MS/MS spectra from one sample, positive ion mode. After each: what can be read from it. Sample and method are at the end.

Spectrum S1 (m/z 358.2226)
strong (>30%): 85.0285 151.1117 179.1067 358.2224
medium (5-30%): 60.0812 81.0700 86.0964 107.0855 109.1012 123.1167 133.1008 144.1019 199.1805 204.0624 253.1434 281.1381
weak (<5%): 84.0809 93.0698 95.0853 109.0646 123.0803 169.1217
Fragments are those of a acylcarnitine. Mass fits CAR 11:2;O2, C18H31NO6, as [M+H]+. It comes off at 3.2 min.
Peaks:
358.2224 precursor
281.1381 C15H21O5+
253.1434 C14H21O4+
179.1067 C11H15O2+
151.1117 C10H15O+
144.1019 C7H14NO2+
133.1008 C10H13+
123.1167 C9H15+
109.1012 C8H13+
107.0855 C8H11+
93.0698 C7H9+
86.0964 C5H12N+
85.0285 C4H5O2+
81.0700 C6H9+
60.0812 C3H10N+

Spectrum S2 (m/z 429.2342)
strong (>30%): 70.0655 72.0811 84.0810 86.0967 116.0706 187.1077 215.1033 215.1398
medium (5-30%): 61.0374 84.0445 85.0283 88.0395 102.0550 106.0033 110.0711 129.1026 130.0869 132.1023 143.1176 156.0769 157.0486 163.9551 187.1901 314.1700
Likely formula C19H32N4O7 ([M+H]+, ion C19H33N4O7+). Estimated probability 0.98. It comes off at 2.4 min.
Peaks:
314.1700 C14H24N3O5+
215.1398 C10H19N2O3+
215.1033 C9H15N2O4+
187.1077 C8H15N2O3+
156.0769 C6H10N3O2+
143.1176 C7H15N2O+
132.1023 C6H14NO2+
130.0869 C6H12NO2+
129.1026 C6H13N2O+
116.0706 C5H10NO2+
110.0711 C5H8N3+
106.0033 C4N3O+
102.0550 C4H8NO2+
88.0395 C3H6NO2+
86.0967 C5H12N+
85.0283 C4H5O2+
84.0810 C5H10N+
84.0445 C4H6NO+
72.0811 C4H10N+
70.0655 C4H8N+

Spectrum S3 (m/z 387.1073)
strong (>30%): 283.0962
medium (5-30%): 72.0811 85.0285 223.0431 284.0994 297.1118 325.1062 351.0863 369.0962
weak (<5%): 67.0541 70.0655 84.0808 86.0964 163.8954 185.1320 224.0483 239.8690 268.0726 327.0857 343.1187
Composition C20H19O8+; not identified further. Estimated probability 0.91. It comes off at 3.3 min.
Ranked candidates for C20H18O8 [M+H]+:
DCA-CC, COc1cc(C2Oc3c(OC)cc(C=CC(=O)O)cc3C2C(=O)O)ccc1O: 0.14
COc1cc(C=C(C(=O)O)C(=Cc2ccc(O)c(OC)c2)C(=O)O)ccc1O: 0.07
Cc1cc(O)cc2oc3c(c(=O)c12)C(O)(Cc1cc(O)cc(=O)o1)CC(O)C3: 0.06
8,5'-Diferulic acid, COc1cc(C=C(C(=O)O)c2cc(C=CC(=O)O)cc(OC)c2O)ccc1O: 0.03
something else: 0.70
Peaks:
369.0962 C20H17O7+
351.0863 C20H15O6+
343.1187 C19H19O6+
325.1062 C19H17O5+
297.1118 C18H17O4+
283.0962 C17H15O4+
85.0285 C4H5O2+

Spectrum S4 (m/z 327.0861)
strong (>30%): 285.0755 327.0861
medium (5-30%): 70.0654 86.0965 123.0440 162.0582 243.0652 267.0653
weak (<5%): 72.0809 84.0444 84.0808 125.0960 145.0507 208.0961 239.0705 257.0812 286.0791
Composition C18H15O6+; not identified further. Estimated probability 0.99. It comes off at 3.0 min.
Peaks:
327.0861 precursor
285.0755 C16H13O5+
267.0653 C16H11O4+
243.0652 C14H11O4+
123.0440 C7H7O2+

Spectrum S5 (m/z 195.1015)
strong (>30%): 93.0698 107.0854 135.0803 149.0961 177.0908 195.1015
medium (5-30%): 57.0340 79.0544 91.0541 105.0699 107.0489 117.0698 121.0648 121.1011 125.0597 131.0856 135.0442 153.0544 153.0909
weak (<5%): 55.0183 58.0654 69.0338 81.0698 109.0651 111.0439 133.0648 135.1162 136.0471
Composition C11H15O3+; not identified further. Estimated probability 1.00. It comes off at 2.6 min.
Peaks:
195.1015 precursor
177.0908 C11H13O2+
153.0909 C9H13O2+
153.0544 C8H9O3+
149.0961 C10H13O+
135.0803 C9H11O+
135.0442 C8H7O2+
131.0856 C10H11+
125.0597 C7H9O2+
121.1011 C9H13+
121.0648 C8H9O+
117.0698 C9H9+
107.0854 C8H11+
107.0489 C7H7O+
105.0699 C8H9+
93.0698 C7H9+
91.0541 C7H7+
81.0698 C6H9+
79.0544 C6H7+
69.0338 C4H5O+
57.0340 C3H5O+
55.0183 C3H3O+

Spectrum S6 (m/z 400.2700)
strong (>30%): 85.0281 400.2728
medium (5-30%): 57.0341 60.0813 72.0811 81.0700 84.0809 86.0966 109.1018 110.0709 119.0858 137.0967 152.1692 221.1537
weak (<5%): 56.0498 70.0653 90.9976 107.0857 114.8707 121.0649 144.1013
Lipid: CAR 14:2;O2 (C21H37NO6, [M+H]+). The places of the oxygens and of any double bond are not determined. It comes off at 3.3 min.
Peaks:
400.2728 precursor
221.1537 C14H21O2+
144.1013 C7H14NO2+
137.0967 C9H13O+
121.0649 C8H9O+
119.0858 C9H11+
109.1018 C8H13+
107.0857 C8H11+
86.0966 C5H12N+
85.0281 C4H5O2+
84.0809 C5H10N+
81.0700 C6H9+
72.0811 C4H10N+
70.0653 C4H8N+
60.0813 C3H10N+
57.0341 C3H5O+
56.0498 C3H6N+

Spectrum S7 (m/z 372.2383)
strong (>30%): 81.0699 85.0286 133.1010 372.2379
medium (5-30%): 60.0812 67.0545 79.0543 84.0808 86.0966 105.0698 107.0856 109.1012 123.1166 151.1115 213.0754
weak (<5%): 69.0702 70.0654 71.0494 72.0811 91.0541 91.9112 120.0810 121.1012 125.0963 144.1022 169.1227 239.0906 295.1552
acylcarnitine; CAR 12:2;O2; C19H33NO6; [M+H]+. Only the carbons, unsaturation and extra oxygens of the chain are known. It comes off at 3.1 min.
Peaks:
372.2379 precursor
295.1552 C16H23O5+
213.0754 C10H13O5+
169.1227 C10H17O2+
151.1115 C10H15O+
144.1022 C7H14NO2+
133.1010 C10H13+
125.0963 C8H13O+
123.1166 C9H15+
121.1012 C9H13+
120.0810 C8H10N+
109.1012 C8H13+
107.0856 C8H11+
105.0698 C8H9+
91.0541 C7H7+
86.0966 C5H12N+
85.0286 C4H5O2+
84.0808 C5H10N+
81.0699 C6H9+
79.0543 C6H7+
72.0811 C4H10N+
71.0494 C4H7O+
70.0654 C4H8N+
69.0702 C5H9+
67.0545 C5H7+
60.0812 C3H10N+

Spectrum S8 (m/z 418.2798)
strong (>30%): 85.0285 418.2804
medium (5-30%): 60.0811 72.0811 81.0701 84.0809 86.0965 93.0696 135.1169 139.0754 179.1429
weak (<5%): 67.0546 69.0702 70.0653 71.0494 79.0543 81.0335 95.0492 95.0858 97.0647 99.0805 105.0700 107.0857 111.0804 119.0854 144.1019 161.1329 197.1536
Likely formula C21H39NO7 ([M+H]+, ion C21H40NO7+). Estimated probability 0.91. It comes off at 3.0 min.
Peaks:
418.2804 precursor
197.1536 C12H21O2+
179.1429 C12H19O+
161.1329 C12H17+
144.1019 C7H14NO2+
139.0754 C8H11O2+
135.1169 C10H15+
119.0854 C9H11+
111.0804 C7H11O+
107.0857 C8H11+
105.0700 C8H9+
99.0805 C6H11O+
97.0647 C6H9O+
95.0858 C7H11+
95.0492 C6H7O+
93.0696 C7H9+
86.0965 C5H12N+
85.0285 C4H5O2+
84.0809 C5H10N+
81.0701 C6H9+
81.0335 C5H5O+
79.0543 C6H7+
72.0811 C4H10N+
71.0494 C4H7O+
70.0653 C4H8N+
69.0702 C5H9+
67.0546 C5H7+
60.0811 C3H10N+

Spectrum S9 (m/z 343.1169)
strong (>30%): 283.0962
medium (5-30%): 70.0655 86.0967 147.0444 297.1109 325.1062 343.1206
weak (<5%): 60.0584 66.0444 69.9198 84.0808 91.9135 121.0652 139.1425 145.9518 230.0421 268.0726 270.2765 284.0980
Composition C19H19O6+; not identified further. Estimated probability 1.00. It comes off at 3.3 min.
Peaks:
343.1206 precursor
325.1062 C19H17O5+
297.1109 C18H17O4+
283.0962 C17H15O4+
147.0444 C9H7O2+
121.0652 C8H9O+

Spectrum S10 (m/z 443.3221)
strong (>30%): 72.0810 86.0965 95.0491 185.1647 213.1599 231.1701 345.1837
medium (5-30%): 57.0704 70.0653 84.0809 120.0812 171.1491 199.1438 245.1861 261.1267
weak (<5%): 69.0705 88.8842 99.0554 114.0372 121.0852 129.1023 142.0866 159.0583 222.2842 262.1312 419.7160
Likely formula C22H42N4O5 ([M+H]+, ion C22H43N4O5+). Estimated probability 0.94. It comes off at 3.2 min.
Peaks:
245.1861 C12H25N2O3+
231.1701 C11H23N2O3+
213.1599 C11H21N2O2+
199.1438 C10H19N2O2+
185.1647 C10H21N2O+
171.1491 C9H19N2O+
142.0866 C7H12NO2+
120.0812 C8H10N+
95.0491 C6H7O+
86.0965 C5H12N+
84.0809 C5H10N+
72.0810 C4H10N+
70.0653 C4H8N+
57.0704 C4H9+

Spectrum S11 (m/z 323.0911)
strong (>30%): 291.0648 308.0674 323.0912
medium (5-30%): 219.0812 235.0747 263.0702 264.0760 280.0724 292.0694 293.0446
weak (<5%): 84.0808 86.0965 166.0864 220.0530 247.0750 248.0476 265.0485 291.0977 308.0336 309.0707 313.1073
Composition C19H15O5+; not identified further. Estimated probability 1.00. It comes off at 3.1 min.
Peaks:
323.0912 precursor
308.0674 C18H12O5+•
293.0446 C17H9O5+
291.0648 C18H11O4+
280.0724 C17H12O4+•
265.0485 C16H9O4+
263.0702 C17H11O3+
247.0750 C17H11O2+
235.0747 C16H11O2+
219.0812 C16H11O+

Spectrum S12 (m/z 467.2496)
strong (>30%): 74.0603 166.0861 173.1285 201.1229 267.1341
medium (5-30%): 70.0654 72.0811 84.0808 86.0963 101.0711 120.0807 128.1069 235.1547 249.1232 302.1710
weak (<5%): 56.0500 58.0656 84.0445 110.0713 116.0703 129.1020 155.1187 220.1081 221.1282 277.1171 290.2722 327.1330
Likely formula C22H34N4O7 ([M+H]+, ion C22H35N4O7+). Estimated probability 0.92. It comes off at 2.7 min.
Peaks:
302.1710 C13H24N3O5+
267.1341 C13H19N2O4+
249.1232 C13H17N2O3+
221.1282 C12H17N2O2+
220.1081 C11H14N3O2+
201.1229 C9H17N2O3+
173.1285 C8H17N2O2+
166.0861 C9H12NO2+
129.1020 C6H13N2O+
128.1069 C7H14NO+
120.0807 C8H10N+
101.0711 C4H9N2O+
86.0963 C5H12N+
84.0808 C5H10N+
84.0445 C4H6NO+
74.0603 C3H8NO+
72.0811 C4H10N+
70.0654 C4H8N+

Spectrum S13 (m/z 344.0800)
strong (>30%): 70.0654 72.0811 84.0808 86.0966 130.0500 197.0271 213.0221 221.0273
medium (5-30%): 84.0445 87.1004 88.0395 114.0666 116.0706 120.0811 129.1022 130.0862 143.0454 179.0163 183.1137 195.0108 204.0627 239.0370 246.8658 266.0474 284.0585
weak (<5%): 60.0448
Likely formula C14H17NO7S ([M+H]+, ion C14H18NO7S+). Likely class: Carboxylic acids and derivatives. Estimated probability 0.97. It comes off at 2.4 min.
Peaks:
284.0585 C12H14NO5S+
266.0474 C12H12NO4S+
239.0370 C11H11O4S+
221.0273 C11H9O3S+
213.0221 C9H9O4S+
197.0271 C9H9O3S+
195.0108 C9H7O3S+
179.0163 C9H7O2S+
130.0862 C6H12NO2+
130.0500 C5H8NO3+
120.0811 C8H10N+
116.0706 C5H10NO2+
88.0395 C3H6NO2+
86.0966 C5H12N+
84.0808 C5H10N+
84.0445 C4H6NO+
72.0811 C4H10N+
70.0654 C4H8N+
60.0448 C2H6NO+

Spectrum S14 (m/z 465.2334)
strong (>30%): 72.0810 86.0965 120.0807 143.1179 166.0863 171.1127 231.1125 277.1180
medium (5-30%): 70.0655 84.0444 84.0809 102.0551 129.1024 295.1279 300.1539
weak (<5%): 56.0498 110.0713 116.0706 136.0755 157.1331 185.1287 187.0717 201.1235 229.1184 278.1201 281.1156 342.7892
Likely formula C22H32N4O7 ([M+H]+, ion C22H33N4O7+). Likely class: Polypeptides. Estimated probability 0.99. It comes off at 2.7 min.
Ranked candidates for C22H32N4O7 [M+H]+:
CCC(C)C(NC(=O)CN)C(=O)NC(CCC(=O)O)C(=O)NC(Cc1ccccc1)C(=O)O (in silico): 0.06
CC(C)CC(NC(=O)CN)C(=O)NC(CCC(=O)O)C(=O)NC(Cc1ccccc1)C(=O)O (in silico): 0.04
something else: 0.90
Peaks:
300.1539 C13H22N3O5+
295.1279 C14H19N2O5+
277.1180 C14H17N2O4+
231.1125 C13H15N2O2+
201.1235 C9H17N2O3+
171.1127 C8H15N2O2+
166.0863 C9H12NO2+
157.1331 C8H17N2O+
143.1179 C7H15N2O+
129.1024 C6H13N2O+
120.0807 C8H10N+
116.0706 C5H10NO2+
102.0551 C4H8NO2+
86.0965 C5H12N+
84.0809 C5H10N+
84.0444 C4H6NO+
72.0810 C4H10N+
70.0655 C4H8N+

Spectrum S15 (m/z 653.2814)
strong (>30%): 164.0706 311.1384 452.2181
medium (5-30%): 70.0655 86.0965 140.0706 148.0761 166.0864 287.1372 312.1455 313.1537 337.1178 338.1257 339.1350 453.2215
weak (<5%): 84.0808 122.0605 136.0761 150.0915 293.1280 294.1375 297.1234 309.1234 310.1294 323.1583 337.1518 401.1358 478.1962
Formula C36H39F3N2O6 ([M+H]+), rings plus double bonds: 17. No structure assigned. It comes off at 2.9 min.
Peaks:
312.1455 C15H22NO6+
311.1384 C18H19N2O3+
287.1372 C14H18F3N2O+
166.0864 C9H12NO2+
164.0706 C9H10NO2+
140.0706 C7H10NO2+
86.0965 C5H12N+
70.0655 C4H8N+

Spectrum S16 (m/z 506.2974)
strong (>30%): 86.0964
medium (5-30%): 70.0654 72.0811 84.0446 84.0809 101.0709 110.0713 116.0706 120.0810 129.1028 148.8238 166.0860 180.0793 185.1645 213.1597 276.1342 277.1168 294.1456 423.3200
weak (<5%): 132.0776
Likely formula C25H39N5O6 ([M+H]+, ion C25H40N5O6+). Estimated probability 0.96. It comes off at 3.0 min.
Ranked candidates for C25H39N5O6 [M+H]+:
CCC(C)C(N)C(=O)NC(C(=O)NC(CCC(N)=O)C(=O)NC(Cc1ccccc1)C(=O)O)C(C)C (in silico): 0.20
something else: 0.80
Peaks:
294.1456 C14H20N3O4+
277.1168 C12H15N5O3+•
276.1342 C14H18N3O3+
213.1597 C11H21N2O2+
185.1645 C10H21N2O+
166.0860 C9H12NO2+
132.0776 C4H10N3O2+
129.1028 C6H13N2O+
120.0810 C8H10N+
116.0706 C5H10NO2+
110.0713 C5H8N3+
101.0709 C4H9N2O+
86.0964 C5H12N+
84.0809 C5H10N+
84.0446 C4H6NO+
72.0811 C4H10N+
70.0654 C4H8N+

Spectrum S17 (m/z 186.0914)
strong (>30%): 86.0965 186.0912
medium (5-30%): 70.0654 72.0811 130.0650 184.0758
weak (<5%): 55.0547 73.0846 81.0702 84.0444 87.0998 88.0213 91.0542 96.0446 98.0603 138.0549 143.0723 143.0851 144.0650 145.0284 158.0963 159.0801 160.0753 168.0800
The ion is best explained as C12H12NO+. It comes off at 2.9 min.
Peaks:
186.0912 precursor
158.0963 C11H12N+
143.0851 C11H11+
143.0723 C10H9N+•
130.0650 C9H8N+
91.0542 C7H7+
84.0444 C4H6NO+
81.0702 C6H9+
70.0654 C4H8N+
55.0547 C4H7+

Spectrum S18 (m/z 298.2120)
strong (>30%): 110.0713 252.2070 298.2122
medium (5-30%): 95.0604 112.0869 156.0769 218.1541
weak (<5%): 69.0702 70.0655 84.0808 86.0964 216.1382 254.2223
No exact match. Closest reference: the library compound, CCCCCC(CC)NC(Cc1cnc[nH]1)C(=O)O ([M+H]+ 268.2020), shifted by +30.0106 (+CH2O). Formula C15H27N3O3, [M+H]+. The scaffold is a hypothesis. It comes off at 2.5 min.
Peaks:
298.2122 precursor
254.2223 C14H28N3O+
252.2070 C14H26N3O+
156.0769 C6H10N3O2+
112.0869 C5H10N3+
110.0713 C5H8N3+
95.0604 C5H7N2+

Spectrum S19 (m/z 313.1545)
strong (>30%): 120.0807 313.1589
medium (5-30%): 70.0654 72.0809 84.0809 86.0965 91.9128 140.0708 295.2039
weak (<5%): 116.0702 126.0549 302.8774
Composition C18H21N2O3+; not identified further. Estimated probability 1.00. It comes off at 2.9 min.
Peaks:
140.0708 C7H10NO2+
126.0549 C6H8NO2+
120.0807 C8H10N+
116.0702 C5H10NO2+
86.0965 C5H12N+
84.0809 C5H10N+
72.0809 C4H10N+
70.0654 C4H8N+

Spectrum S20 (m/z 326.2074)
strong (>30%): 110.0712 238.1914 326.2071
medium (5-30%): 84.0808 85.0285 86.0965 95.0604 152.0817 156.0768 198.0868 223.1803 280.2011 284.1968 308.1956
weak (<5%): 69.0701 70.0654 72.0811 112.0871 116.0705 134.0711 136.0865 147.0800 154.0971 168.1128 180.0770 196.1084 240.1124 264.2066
Likely formula C16H27N3O4 ([M+H]+, ion C16H28N3O4+). Likely class: Carboxylic acids and derivatives. Estimated probability 0.98. It comes off at 2.6 min.
Peaks:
326.2071 precursor
308.1956 C16H26N3O3+
284.1968 C14H26N3O3+
280.2011 C15H26N3O2+
238.1914 C13H24N3O+
223.1803 C13H23N2O+
198.0868 C8H12N3O3+
196.1084 C9H14N3O2+
168.1128 C8H14N3O+
156.0768 C6H10N3O2+
152.0817 C7H10N3O+
110.0712 C5H8N3+
95.0604 C5H7N2+
86.0965 C5H12N+
85.0285 C4H5O2+
84.0808 C5H10N+
72.0811 C4H10N+
70.0654 C4H8N+
69.0701 C5H9+

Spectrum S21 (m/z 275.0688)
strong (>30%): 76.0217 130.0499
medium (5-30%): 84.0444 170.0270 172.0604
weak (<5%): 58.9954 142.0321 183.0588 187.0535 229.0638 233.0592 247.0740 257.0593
Composition C10H15N2O5S+; not identified further. Likely class: Carboxylic acids and derivatives. Estimated probability 0.99. It comes off at 2.7 min.
Peaks:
233.0592 C8H13N2O4S+
229.0638 C9H13N2O3S+
172.0604 C7H10NO4+
170.0270 C7H8NO2S+
130.0499 C5H8NO3+
84.0444 C4H6NO+
76.0217 C2H6NS+

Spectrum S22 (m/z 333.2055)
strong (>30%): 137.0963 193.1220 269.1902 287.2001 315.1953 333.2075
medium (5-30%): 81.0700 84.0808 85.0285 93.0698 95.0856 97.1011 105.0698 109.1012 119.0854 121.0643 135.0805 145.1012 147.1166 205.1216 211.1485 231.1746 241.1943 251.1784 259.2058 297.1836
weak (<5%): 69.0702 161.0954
Precursor ion composition C20H29O4+; no structure assigned. It comes off at 3.2 min.
Peaks:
333.2075 precursor
315.1953 C20H27O3+
297.1836 C20H25O2+
287.2001 C19H27O2+
269.1902 C19H25O+
259.2058 C18H27O+
251.1784 C19H23+
241.1943 C18H25+
231.1746 C16H23O+
211.1485 C16H19+
205.1216 C13H17O2+
193.1220 C12H17O2+
161.0954 C11H13O+
147.1166 C11H15+
145.1012 C11H13+
137.0963 C9H13O+
135.0805 C9H11O+
121.0643 C8H9O+
119.0854 C9H11+
109.1012 C8H13+
105.0698 C8H9+
97.1011 C7H13+
95.0856 C7H11+
93.0698 C7H9+
85.0285 C4H5O2+
81.0700 C6H9+
69.0702 C5H9+

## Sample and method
Source: Mus musculus
Acquired on: Q Exactive
Treatment: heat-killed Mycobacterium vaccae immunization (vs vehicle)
Setting: normal light:dark cycle
Material: feces
Latitude and longitude as deposited: 40.10 N, 107.25 W
Time: day 48
Method: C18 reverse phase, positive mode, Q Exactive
Social defeat: SHC
Strain: C57BL/6N
Dataset: ONR Primary - Stool
